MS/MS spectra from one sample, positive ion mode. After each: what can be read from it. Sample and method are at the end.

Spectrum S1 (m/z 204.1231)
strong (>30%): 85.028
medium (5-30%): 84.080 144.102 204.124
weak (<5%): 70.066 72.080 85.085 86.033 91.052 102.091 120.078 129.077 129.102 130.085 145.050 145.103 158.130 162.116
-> Ion formula C9H18NO4+; adduct and structure open. Estimated probability 1.00. RT 19 s.
Peak formulas, by exact mass: 84.080 C5H10N+; 85.028 C4H5O2+; 144.102 C7H14NO2+ (loss of C2H4O2); 204.124 precursor

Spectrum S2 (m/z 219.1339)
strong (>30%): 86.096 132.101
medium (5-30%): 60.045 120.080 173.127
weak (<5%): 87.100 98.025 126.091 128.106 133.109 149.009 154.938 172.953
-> Ion C9H19N2O4+, likely [M+H]+ of C9H18N2O4; structure open. Likely class: Carboxylic acids and derivatives. Estimated probability 0.99. RT 37 s.
Peak formulas, by exact mass: 60.045 C2H6NO+; 86.096 C5H12N+; 132.101 C6H14NO2+ (loss of C3H5NO2)
Chance of each structure for C9H18N2O4 [M+H]+: Serylleucine, CC(C)CC(NC(=O)C(N)CO)C(=O)O: 0.30; Ser-Ile, CCC(C)C(NC(=O)C(N)CO)C(=O)O: 0.06; something else: 0.64

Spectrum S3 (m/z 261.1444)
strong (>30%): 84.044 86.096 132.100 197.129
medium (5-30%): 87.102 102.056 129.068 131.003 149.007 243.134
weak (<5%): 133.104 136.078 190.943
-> Ion C11H21N2O5+, likely [M+H]+ of C11H20N2O5; structure open. Likely class: Carboxylic acids and derivatives. Estimated probability 0.99. RT 45 s.
Peak formulas, by exact mass: 84.044 C4H6NO+; 86.096 C5H12N+; 102.056 C4H8NO2+; 197.129 C10H17N2O2+ (loss of CH2O2 + H2O); 243.134 C11H19N2O4+ (loss of H2O)
Chance of each structure for C11H20N2O5 [M+H]+: Glu-Leu, CC(C)CC(NC(=O)C(N)CCC(=O)O)C(=O)O: 0.35; something else: 0.65

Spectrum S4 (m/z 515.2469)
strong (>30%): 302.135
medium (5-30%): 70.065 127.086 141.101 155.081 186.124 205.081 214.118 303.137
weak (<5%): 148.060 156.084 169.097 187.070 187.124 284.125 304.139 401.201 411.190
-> Ion C21H35N6O9+, likely [M+H]+ of C21H34N6O9; structure open. Likely class: Carboxylic acids and derivatives. Estimated probability 1.00. RT 47 s.
Peak formulas, by exact mass: 70.065 C4H8N+; 127.086 C6H11N2O+; 155.081 C7H11N2O2+; 169.097 C8H13N2O2+; 186.124 C8H16N3O2+; 214.118 C9H16N3O3+; 302.135 C12H20N3O6+
Chance of each structure for C21H34N6O9 [M+H]+: CC(C)C(NC(=O)C(N)CC(N)=O)C(=O)N1CCCC1C(=O)NCC(=O)NC(CCC(=O)O)C(=O)O (in silico): 0.21; something else: 0.79

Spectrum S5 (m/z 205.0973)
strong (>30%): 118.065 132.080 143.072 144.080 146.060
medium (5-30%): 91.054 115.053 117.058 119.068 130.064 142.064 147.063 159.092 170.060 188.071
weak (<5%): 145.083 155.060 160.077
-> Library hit: Tryptophan; C11H12N2O2; [M+H]+; c1[nH]c2ccccc2c1CC(N)C(=O)O. Class: Organoheterocyclic compounds / Indoles and derivatives. RT 59 s.
Peak formulas, by exact mass: 91.054 C7H7+; 115.053 C9H7+ (loss of C2H6N2O2); 117.058 C8H7N+•; 118.065 C8H8N+ (piece *c1c[nH]c2ccccc12); 130.064 C9H8N+ indolylmethyl (quinolinium); 132.080 C9H10N+ (piece *Cc1c[nH]c2ccccc12); 142.064 C10H8N+ (loss of CH5NO2); 143.072 C10H9N+•; 144.080 C10H10N+ (loss of CH3NO2); 146.060 C9H8NO+ (loss of C2H5NO); 159.092 C10H11N2+ tryptophan immonium; 170.060 C11H8NO+ (loss of H2O + NH3); 188.071 C11H10NO2+ (loss of NH3)

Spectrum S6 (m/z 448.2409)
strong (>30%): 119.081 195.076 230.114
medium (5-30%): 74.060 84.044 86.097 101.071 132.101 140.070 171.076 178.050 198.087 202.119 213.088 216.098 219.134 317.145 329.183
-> Ion C18H34N5O8+, likely [M+H]+ of C18H33N5O8; structure open. Estimated probability 0.99. RT 63 s.
Peak formulas, by exact mass: 74.060 C3H8NO+; 84.044 C4H6NO+; 86.097 C5H12N+; 101.071 C4H9N2O+; 119.081 C4H11N2O2+; 140.070 C7H10NO2+; 171.076 C7H11N2O3+; 178.050 C9H8NO3+; 195.076 C9H11N2O3+; 198.087 C8H12N3O3+; 202.119 C8H16N3O3+; 213.088 C9H13N2O4+; 216.098 C8H14N3O4+; 219.134 C9H19N2O4+; 230.114 C9H16N3O4+; 317.145 C12H21N4O6+; 329.183 C14H25N4O5+
Chance of each structure for C18H33N5O8 [M+H]+: CC(C)CC(NC(=O)C(CO)NC(=O)C(CCC(N)=O)NC(=O)C(N)C(C)O)C(=O)O (in silico): 0.15; CCC(C)C(NC(=O)C(CO)NC(=O)C(CCC(N)=O)NC(=O)C(N)C(C)O)C(=O)O (in silico): 0.05; something else: 0.80

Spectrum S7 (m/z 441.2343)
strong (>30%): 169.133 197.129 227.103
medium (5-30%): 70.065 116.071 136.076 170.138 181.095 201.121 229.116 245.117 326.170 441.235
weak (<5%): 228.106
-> Ion C20H33N4O7+, likely [M+H]+ of C20H32N4O7; structure open. Likely class: Polypeptides. Estimated probability 0.98. RT 73 s.
Peak formulas, by exact mass: 70.065 C4H8N+; 116.071 C5H10NO2+; 136.076 C8H10NO+; 169.133 C9H17N2O+; 197.129 C10H17N2O2+; 227.103 C10H15N2O4+; 229.116 C5H17N4O6+; 245.117 C15H17O3+; 326.170 C15H24N3O5+; 441.235 precursor
Chance of each structure for C20H32N4O7 [M+H]+: CC(C)C(NC(=O)C1CCCN1)C(=O)NC(CCC(=O)O)C(=O)N1CCCC1C(=O)O (in silico): 0.22; something else: 0.78

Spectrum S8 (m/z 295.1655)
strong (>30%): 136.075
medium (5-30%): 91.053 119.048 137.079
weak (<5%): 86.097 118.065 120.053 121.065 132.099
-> [M+H]+ of C15H22N2O4: H-Tyr-Leu-OH, CC(C)CC(NC(=O)C(N)Cc1ccc(O)cc1)C(=O)O, or an isomer much like it. Likely class: Carboxylic acids and derivatives. Estimated probability 0.95. RT 132 s.
Peak formulas, by exact mass: 91.053 C7H7+; 119.048 C8H7O+; 136.075 C8H10NO+
Chance of each structure for C15H22N2O4 [M+H]+: H-Tyr-Leu-OH, CC(C)CC(NC(=O)C(N)Cc1ccc(O)cc1)C(=O)O: 0.41; H-Tyr-Ile-OH, CCC(C)C(NC(=O)C(N)Cc1ccc(O)cc1)C(=O)O: 0.09; something else: 0.50

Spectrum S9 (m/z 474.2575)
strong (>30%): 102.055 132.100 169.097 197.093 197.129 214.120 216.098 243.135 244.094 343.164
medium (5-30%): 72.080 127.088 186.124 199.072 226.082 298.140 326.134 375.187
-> Ion C20H36N5O8+, likely [M+H]+ of C20H35N5O8; structure open. Estimated probability 0.98. RT 137 s.
Peak formulas, by exact mass: 102.055 C4H8NO2+; 169.097 C8H13N2O2+; 186.124 C8H16N3O2+; 197.093 C9H13N2O3+; 197.129 C10H17N2O2+; 199.072 C8H11N2O4+; 216.098 C8H14N3O4+; 226.082 C9H12N3O4+; 243.135 C11H19N2O4+; 298.140 C13H20N3O5+; 326.134 C14H20N3O6+; 375.187 C15H27N4O7+ (loss of C5H9NO)
Chance of each structure for C20H35N5O8 [M+H]+: CC(C)CC(NC(=O)C(CCC(=O)O)NC(=O)C(CC(N)=O)NC(=O)C(N)C(C)C)C(=O)O (in silico): 0.11; CCC(C)C(NC(=O)C(CCC(=O)O)NC(=O)C(CC(N)=O)NC(=O)C(N)C(C)C)C(=O)O (in silico): 0.04; something else: 0.85

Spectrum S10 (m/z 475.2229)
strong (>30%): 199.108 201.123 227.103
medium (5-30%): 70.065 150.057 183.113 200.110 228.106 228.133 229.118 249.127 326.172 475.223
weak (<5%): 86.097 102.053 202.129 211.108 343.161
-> Ion C20H35N4O7S+, likely [M+H]+ of C20H34N4O7S; structure open. Estimated probability 0.99. RT 142 s.
Peak formulas, by exact mass: 70.065 C4H8N+; 86.097 C5H12N+; 183.113 C9H15N2O2+; 199.108 C9H15N2O3+; 201.123 C9H17N2O3+; 227.103 C10H15N2O4+; 229.118 C10H17N2O4+; 326.172 C15H24N3O5+; 475.223 precursor
Chance of each structure for C20H34N4O7S [M+H]+: CSCCC(NC(=O)C(NC(=O)C(CCC(=O)O)NC(=O)C1CCCN1)C(C)C)C(=O)O (in silico): 0.23; something else: 0.77

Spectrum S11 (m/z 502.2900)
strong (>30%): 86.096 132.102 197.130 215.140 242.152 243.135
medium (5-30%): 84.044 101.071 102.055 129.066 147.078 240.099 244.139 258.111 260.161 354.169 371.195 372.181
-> Ion formula C22H40N5O8+; adduct and structure open. Estimated probability 0.96. RT 170 s.
Peak formulas, by exact mass: 84.044 C4H6NO+; 86.096 C5H12N+; 101.071 C4H9N2O+; 102.055 C4H8NO2+; 129.066 C5H9N2O2+; 132.102 C6H14NO2+; 197.130 C10H17N2O2+; 215.140 C10H19N2O3+; 243.135 C11H19N2O4+; 260.161 C11H22N3O4+

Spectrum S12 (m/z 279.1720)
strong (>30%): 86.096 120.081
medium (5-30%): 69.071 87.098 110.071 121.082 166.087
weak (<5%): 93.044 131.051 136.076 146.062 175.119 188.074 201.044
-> C15H22N2O3, seen as [M+H]+. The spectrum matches H-Leu-Phe-OH, CC(C)CC(N)C(=O)NC(Cc1ccccc1)C(=O)O (MSI level 2). Regioisomers cannot be ruled out by MS2. Class: Carboxylic acids and derivatives. RT 173 s.
Peak formulas, by exact mass: 69.071 C5H9+; 86.096 C5H12N+; 136.076 C8H10NO+

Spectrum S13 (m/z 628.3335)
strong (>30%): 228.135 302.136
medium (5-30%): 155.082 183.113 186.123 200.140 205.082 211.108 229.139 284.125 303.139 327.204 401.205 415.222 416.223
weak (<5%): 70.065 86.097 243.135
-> Ion C27H46N7O10+, likely [M+H]+ of C27H45N7O10; structure open. Estimated probability 0.97. RT 173 s.
Peak formulas, by exact mass: 155.082 C7H11N2O2+; 183.113 C9H15N2O2+; 186.123 C8H16N3O2+; 200.140 C9H18N3O2+; 211.108 C10H15N2O3+; 228.135 C10H18N3O3+; 401.205 C17H29N4O7+; 415.222 C23H31N2O5+

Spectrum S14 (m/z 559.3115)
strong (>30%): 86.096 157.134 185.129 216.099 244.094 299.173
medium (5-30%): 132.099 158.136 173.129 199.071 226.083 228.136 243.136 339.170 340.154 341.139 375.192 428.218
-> Ion C24H43N6O9+, likely [M+H]+ of C24H42N6O9; structure open. Estimated probability 0.96. RT 178 s.
Peak formulas, by exact mass: 86.096 C5H12N+; 157.134 C8H17N2O+; 173.129 C8H17N2O2+; 185.129 C9H17N2O2+; 199.071 C8H11N2O4+; 216.099 C8H14N3O4+; 226.083 C9H12N3O4+; 243.136 C12H15N6+; 244.094 C9H14N3O5+; 339.170 C17H25NO6+•; 428.218 C23H30N3O5+

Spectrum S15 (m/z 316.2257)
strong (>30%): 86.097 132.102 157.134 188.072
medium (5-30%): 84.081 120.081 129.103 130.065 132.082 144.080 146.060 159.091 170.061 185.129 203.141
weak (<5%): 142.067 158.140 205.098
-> Ion C15H30N3O4+, likely [M+H]+ of C15H29N3O4; structure open. Estimated probability 0.97. RT 188 s.
Peak formulas, by exact mass: 84.081 C5H10N+; 86.097 C5H12N+; 129.103 C6H13N2O+; 130.065 C9H8N+; 132.102 C6H14NO2+; 144.080 C10H10N+; 146.060 C9H8NO+; 157.134 C8H17N2O+; 159.091 C10H11N2+; 185.129 C9H17N2O2+; 203.141 C12H17N3+•
Chance of each structure for C15H29N3O4 [M+H]+: Leu-Ala-Leu, CC(C)CC(N)C(=O)NC(C)C(=O)NC(CC(C)C)C(=O)O: 0.13; Leu-Ala-Ile, CCC(C)C(NC(=O)C(C)NC(=O)C(N)CC(C)C)C(=O)O: 0.04; Ile-Ala-Leu, CCC(C)C(N)C(=O)NC(C)C(=O)NC(CC(C)C)C(=O)O: 0.04; Ile-Ala-Ile, CCC(C)C(N)C(=O)NC(C)C(=O)NC(C(=O)O)C(C)CC: 0.03; something else: 0.76

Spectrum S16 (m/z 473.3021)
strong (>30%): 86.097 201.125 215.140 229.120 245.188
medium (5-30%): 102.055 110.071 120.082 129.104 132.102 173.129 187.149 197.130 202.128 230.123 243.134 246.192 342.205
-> Ion C22H41N4O7+, likely [M+H]+ of C22H40N4O7; structure open. Estimated probability 0.94. RT 209 s.
Peak formulas, by exact mass: 102.055 C4H8NO2+; 110.071 C5H8N3+; 132.102 C6H14NO2+; 173.129 C8H17N2O2+; 187.149 C14H19+; 197.130 C10H17N2O2+; 201.125 C12H15N3+•; 215.140 C10H19N2O3+; 229.120 C13H15N3O+•; 243.134 C11H19N2O4+; 245.188 C15H23N3+•

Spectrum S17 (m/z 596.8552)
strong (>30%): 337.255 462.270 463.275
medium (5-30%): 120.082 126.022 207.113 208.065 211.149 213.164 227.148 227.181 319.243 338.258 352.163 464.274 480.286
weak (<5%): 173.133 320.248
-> Not annotated. RT 236 s.

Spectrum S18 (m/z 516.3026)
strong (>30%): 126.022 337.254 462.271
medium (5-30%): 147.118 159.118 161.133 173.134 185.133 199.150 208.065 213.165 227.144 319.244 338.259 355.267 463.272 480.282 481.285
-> Ion C26H46NO7S+, likely [M+H]+ of C26H45NO7S; structure open. Likely class: Steroids and steroid derivatives. Estimated probability 0.98. RT 239 s.
Peak formulas, by exact mass: 126.022 C2H8NO3S+; 147.118 C11H15+; 159.118 C12H15+; 161.133 C12H17+; 185.133 C14H17+; 227.144 C16H19O+; 355.267 C21H39O2S+
Chance of each structure for C26H45NO7S [M+H]+: taurohyocholic acid, CC(CCC(=O)NCCS(=O)(=O)O)C1CCC2C3C(O)C(O)C4CC(O)CCC4(C)C3CCC12C: 0.30; CC(CCC(=O)NCCS(=O)(=O)O)C1CCC2C3(O)CCC4CC(O)CCC4(C)C3CC(O)C12C: 0.05; CC(CCC(=O)NCCS(=O)(=O)O)C1CCC2C3CC(O)C4CC(O)CCC4(C)C3CC(O)C12C: 0.03; something else: 0.62

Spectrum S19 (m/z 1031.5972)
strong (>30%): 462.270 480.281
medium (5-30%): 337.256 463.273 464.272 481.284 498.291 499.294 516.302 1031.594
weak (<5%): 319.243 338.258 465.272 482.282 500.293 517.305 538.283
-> Ion formula C52H91N2O14S2+; adduct and structure open. Likely class: Steroids and steroid derivatives. Estimated probability 1.00. RT 265 s.
Peak formulas, by exact mass: 337.256 C21H37OS+; 1031.594 precursor
Chance of each structure for C26H45NO7S [2M+H]+: Taurocholic acid, CC(CCC(=O)NCCS(=O)(=O)O)C1CCC2C3C(O)CC4CC(O)CCC4(C)C3CC(O)C12C: 0.30; CC1CC(O)CC2CC(O)C3C(CC(O)C4(C)C(C(C)CCC(=O)NCCS(=O)(=O)O)CCC34)C12: 0.03; something else: 0.67

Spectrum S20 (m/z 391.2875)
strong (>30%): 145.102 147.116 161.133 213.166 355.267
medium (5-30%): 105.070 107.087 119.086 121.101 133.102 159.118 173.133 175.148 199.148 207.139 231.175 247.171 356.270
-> [M+H-H2O]+ of cholic acid (C24H40O5); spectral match. CC(CCC(=O)O)C1CCC2C3C(O)CC4CC(O)CCC4(C)C3CC(O)C12C The spectrum does not separate it from Muricholic acid (CC(CCC(=O)O)C1CCC2C3C(O)C(O)C4CC(O)CCC4(C)C3CCC12C). RT 311 s.
Peak formulas, by exact mass: 105.070 C8H9+; 119.086 C9H11+; 121.101 C9H13+; 147.116 C11H15+; 161.133 C12H17+; 173.133 C13H17+; 175.148 C13H19+; 199.148 C15H19+; 207.139 C13H19O2+; 231.175 C16H23O+; 247.171 C16H23O2+

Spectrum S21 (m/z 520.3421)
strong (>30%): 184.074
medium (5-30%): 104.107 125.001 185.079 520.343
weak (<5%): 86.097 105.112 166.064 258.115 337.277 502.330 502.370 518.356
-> Fragments are those of a lysophosphatidylcholine. Mass fits LPC 18:2, C26H50NO7P, as [M+H]+. RT 378 s.
Peak formulas, by exact mass: 104.107 C5H14NO+; 184.074 C5H15NO4P+; 520.343 precursor

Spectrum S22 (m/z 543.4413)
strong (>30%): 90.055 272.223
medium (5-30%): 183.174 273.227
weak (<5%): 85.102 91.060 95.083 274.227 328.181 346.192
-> Ion formula C30H59N2O6+; adduct and structure open. Likely class: Carboxylic acids and derivatives. Estimated probability 0.99. RT 384 s.
Peak formulas, by exact mass: 90.055 C3H8NO2+; 183.174 C12H23O+; 272.223 C15H30NO3+

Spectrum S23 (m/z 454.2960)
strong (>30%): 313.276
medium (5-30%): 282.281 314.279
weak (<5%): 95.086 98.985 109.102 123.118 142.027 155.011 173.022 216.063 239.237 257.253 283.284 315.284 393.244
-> LPE 16:0, C21H44NO7P, [M+H]+; lysophosphatidylethanolamine by its class-specific fragments. RT 386 s.
Peak formulas, by exact mass: 155.011 C3H8O5P+; 282.281 C18H36NO+

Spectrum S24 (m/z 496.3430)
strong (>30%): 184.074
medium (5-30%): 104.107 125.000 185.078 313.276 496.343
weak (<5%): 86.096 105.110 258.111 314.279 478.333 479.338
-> Fragments are those of a lysophosphatidylcholine. Mass fits LPC 16:0, C24H50NO7P, as [M+H]+. RT 390 s.
Peak formulas, by exact mass: 86.096 C5H12N+; 104.107 C5H14NO+; 125.000 C2H6O4P+; 184.074 C5H15NO4P+; 258.111 C8H21NO6P+; 496.343 precursor

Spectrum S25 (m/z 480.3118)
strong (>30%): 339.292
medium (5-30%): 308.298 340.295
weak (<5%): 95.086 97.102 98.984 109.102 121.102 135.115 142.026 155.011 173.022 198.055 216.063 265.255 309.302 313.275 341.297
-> Level 3: LPE 18:1 | C23H46NO7P | [M+H]+. RT 396 s.
Peak formulas, by exact mass: 155.011 C3H8O5P+

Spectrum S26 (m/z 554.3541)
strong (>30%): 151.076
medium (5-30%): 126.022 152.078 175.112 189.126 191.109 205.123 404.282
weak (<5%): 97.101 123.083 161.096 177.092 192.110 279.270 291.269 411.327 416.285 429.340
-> Ion C30H52NO6S+, likely [M+H]+ of C30H51NO6S; structure open. Likely class: Prenol lipids. Estimated probability 0.92. RT 411 s.
Peak formulas, by exact mass: 126.022 C2H8NO3S+; 151.076 C9H11O2+; 175.112 C12H15O+; 177.092 C11H13O2+; 205.123 C13H17O2+; 404.282 C21H42NO4S+; 429.340 C25H49O3S+
Chance of each structure for C30H51NO6S [M+H]+: Cc1c(O)cc2c(c1C)OC(C)(CCCC(C)CCCC(C)CCCC(C)C(=O)NCCS(=O)(=O)O)CC2 (in silico): 0.13; something else: 0.87

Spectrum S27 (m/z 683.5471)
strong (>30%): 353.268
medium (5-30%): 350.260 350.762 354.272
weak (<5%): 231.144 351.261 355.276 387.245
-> Ion formula C38H76NaO8+; adduct and structure open. Estimated probability 0.99. RT 477 s.

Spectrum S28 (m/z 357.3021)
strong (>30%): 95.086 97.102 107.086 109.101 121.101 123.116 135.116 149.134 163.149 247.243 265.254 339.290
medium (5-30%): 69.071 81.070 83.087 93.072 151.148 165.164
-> C21H40O4, seen as [M+H]+: MG 18:1. Compound class: monoacylglycerol. RT 480 s.
Peak formulas, by exact mass: 81.070 C6H9+; 95.086 C7H11+; 97.102 C7H13+; 107.086 C8H11+; 109.101 C8H13+; 121.101 C9H13+; 123.116 C9H15+; 151.148 C11H19+; 163.149 C12H19+; 165.164 C12H21+; 247.243 C18H31+; 265.254 C18H33O+ (loss of C3H8O3); 339.290 C21H39O3+ (loss of H2O)

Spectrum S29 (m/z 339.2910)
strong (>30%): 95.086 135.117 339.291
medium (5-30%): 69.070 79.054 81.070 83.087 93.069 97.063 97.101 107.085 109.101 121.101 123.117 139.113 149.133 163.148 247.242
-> Ion formula C21H39O3+; adduct and structure open. Likely class: Glycerolipids. Estimated probability 1.00. RT 480 s.
Peak formulas, by exact mass: 69.070 C5H9+; 79.054 C6H7+; 81.070 C6H9+; 93.069 C7H9+; 95.086 C7H11+; 97.101 C7H13+; 107.085 C8H11+; 109.101 C8H13+; 121.101 C9H13+; 123.117 C9H15+; 135.117 C10H15+; 139.113 C9H15O+; 149.133 C11H17+; 163.148 C12H19+; 247.242 C18H31+ (loss of C3H8O3); 339.291 precursor

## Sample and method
Sample origin: Mus musculus
MS platform: impact
Preparation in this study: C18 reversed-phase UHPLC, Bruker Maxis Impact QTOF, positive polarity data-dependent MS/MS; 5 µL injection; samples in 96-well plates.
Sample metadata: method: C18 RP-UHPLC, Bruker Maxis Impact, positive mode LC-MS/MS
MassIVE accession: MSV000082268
